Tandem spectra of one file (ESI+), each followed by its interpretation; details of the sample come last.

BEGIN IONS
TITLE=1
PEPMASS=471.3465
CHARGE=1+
95.0857 7 C7H11+
229.1593 7 C16H21O+
383.3315 23 C27H43O+ loss of C3H4O3
425.3436 15 C29H45O2+ loss of CH2O2
453.3369 100 C30H45O3+ loss of H2O
454.3432 15
END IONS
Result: Best ion formula, uncertain: C30H47O4+. Another ion of the same compound would help confirm this. Elutes at 462 s.

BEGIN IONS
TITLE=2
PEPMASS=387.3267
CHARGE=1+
57.0703 35 C4H9+
69.0702 63 C5H9+
71.0858 41 C5H11+
81.0701 39 C6H9+
83.0857 35 C6H11+
85.1015 37 C6H13+
97.1013 33 C7H13+
107.0856 44 C8H11+
151.0755 40 C9H11O2+
387.3259 100 precursor
END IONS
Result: Best ion formula, uncertain: C26H43O2+. Elutes at 463 s.

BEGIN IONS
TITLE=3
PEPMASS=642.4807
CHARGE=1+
57.0704 35 C4H9+
71.0859 39 C5H11+
73.0288 100 C3H5O2+
85.1014 24 C6H13+
89.0599 56 C4H9O2+
97.0648 4 C6H9O+
117.0911 4 C6H13O2+
133.0860 41 C6H13O3+
177.1124 7 C8H17O4+
END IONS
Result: Ion C32H68NO11+, likely [M+NH4]+ of C32H64O11; structure open. Elutes at 464 s.
Structure candidates for C32H64O11 [M+NH4]+, most likely first: CCCCCCCCCCCCCOCCOCCOCCOCCOCCOCCOCCOCCOCCOC=O (in silico) 15% | CCCCCCCCCCCCCOCCOCCOCCOCCOCCOCCOCCOCCOCCC(=O)O 5% | other 80%

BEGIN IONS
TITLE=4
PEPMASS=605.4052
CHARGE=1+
81.0702 20 C6H9+
411.3630 100 C29H47O+
412.3667 15
429.3740 4 C29H49O2+
END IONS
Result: Ion C35H57O8+, likely [M+H]+ of C35H56O8; structure open. Elutes at 468 s.
Structure candidates for C35H56O8 [M+H]+, most likely first: CCC(CCC(C)C1CCC2C3C(=O)C=C4CC(OC5OC(C(=O)O)C(O)C(O)C5O)CCC4(C)C3CCC12C)C(C)C (in silico) 15% | other 85%

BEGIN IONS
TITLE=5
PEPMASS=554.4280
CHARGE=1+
57.0704 36 C4H9+
71.0859 41 C5H11+
73.0287 36 C3H5O2+
85.1014 23 C6H13+
89.0598 100 C4H9O2+
103.0389 14 C4H7O3+
133.0861 51 C6H13O3+
177.1124 17 C8H17O4+
227.2013 4 C14H27O2+
327.2025 13 C14H31O8+
END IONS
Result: Ion C28H60NO9+, likely [M+NH4]+ of C28H56O9; structure open. Elutes at 470 s.
Structure candidates for C28H56O9 [M+NH4]+, most likely first: CCCCCCCCCCCCCC(=O)OCCOCCOCCOCCOCCOCCOCCO 25% | other 75%

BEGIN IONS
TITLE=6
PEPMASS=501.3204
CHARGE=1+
57.0704 27 C4H9+
71.0859 30 C5H11+
81.0702 10 C6H9+
85.1014 11 C6H13+
89.0599 37
95.0855 10 C7H11+
121.0649 36 C8H9O+
133.0863 28
315.1805 24 C16H27O6+
501.3170 100 precursor
END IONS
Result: Level 4: C30H45O6+. Elutes at 473 s.

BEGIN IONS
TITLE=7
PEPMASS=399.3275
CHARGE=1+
57.0705 32 C4H9+
69.0704 39 C5H9+
71.0860 38 C5H11+
81.0700 97 C6H9+
83.0858 35 C6H11+
95.0857 100 C7H11+
107.0859 76 C8H11+
109.1015 66 C8H13+
135.1172 36 C10H15+
199.1479 33 C15H19+
END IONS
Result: Ion formula C27H43O2+; adduct and structure open. Elutes at 482 s.

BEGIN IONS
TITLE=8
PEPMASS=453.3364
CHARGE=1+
95.0856 62 C7H11+
107.0856 34 C8H11+
109.1011 44 C8H13+
121.1012 32 C9H13+
133.1013 27 C10H13+
147.1168 27 C11H15+
185.1322 61
191.1797 100 C14H23+
203.1434 43 C14H19O+
453.3357 77 precursor
END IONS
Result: Level 3: related to the [M+H-H2O]+ ion of Ursolic acid, CC1CCC2(C(=O)O)CCC3(C)C(=CCC4C5(C)CCC(O)C(C)(C)C5CCC43C)C2C1C, with +O -H2 (+13.9793 Da). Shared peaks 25, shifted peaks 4. That gives C30H45O3+. Treat the relationship as a lead only. Elutes at 495 s.

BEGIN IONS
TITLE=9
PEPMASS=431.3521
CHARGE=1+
81.0701 89 C6H9+
95.0857 100 C7H11+
107.0856 51 C8H11+
109.1016 72 C8H13+
121.1015 54 C9H13+
135.1166 49 C10H15+
147.1168 47 C11H15+
329.3194 50
413.3425 73 C28H45O2+ loss of H2O
431.3533 88 precursor
END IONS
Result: Level 3: related to the [M+H-H2O]+ ion of 22R-hydroxycholesterol (LMST01010086), CC(C)CCC(O)C(C)C1CCC2C3CC=C4CC(O)CCC4(C)C3CCC12C, with +CH2O2 (+46.0055 Da). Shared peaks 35, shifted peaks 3. Ion formula C28H47O3+. Treat the relationship as a lead only. Elutes at 497 s.

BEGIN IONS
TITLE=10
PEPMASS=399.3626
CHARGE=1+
81.0701 28 C6H9+
95.0855 29 C7H11+
107.0855 26 C8H11+
109.1015 30 C8H13+
133.1017 29 C10H13+
145.1014 37 C11H13+
147.1170 42 C11H15+
159.1174 42 C12H15+
381.3521 100 C28H45+ loss of H2O
399.3630 77 precursor
END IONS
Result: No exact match. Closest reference: 7alpha-Hydroxycholesterol, CC(C)CCCC(C)C1CCC2C3C(O)C=C4CC(O)CCC4(C)C3CCC12C ([M+H-H2O]+ 385.3465), shifted by +14.0157 (+CH2). (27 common, 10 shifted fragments) Ion formula C28H47O+. Suggests one more CH2 (methylated form or homolog). The scaffold is a hypothesis. Elutes at 527 s.

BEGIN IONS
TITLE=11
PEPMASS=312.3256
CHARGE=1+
57.0704 13 C4H9+
71.0858 10 C5H11+
295.8208 6
297.8427 7
303.2403 7
312.3269 100 precursor
END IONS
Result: Ion formula C20H42NO+; adduct and structure open. Elutes at 544 s.

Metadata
Instrument: Q Exactive
Run type: blank
Method: C18 RP-UHPLC Q Exactive positive
Data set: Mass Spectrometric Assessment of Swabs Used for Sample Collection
Keywords: Swab, metabolomics, GNPS, feces
MassIVE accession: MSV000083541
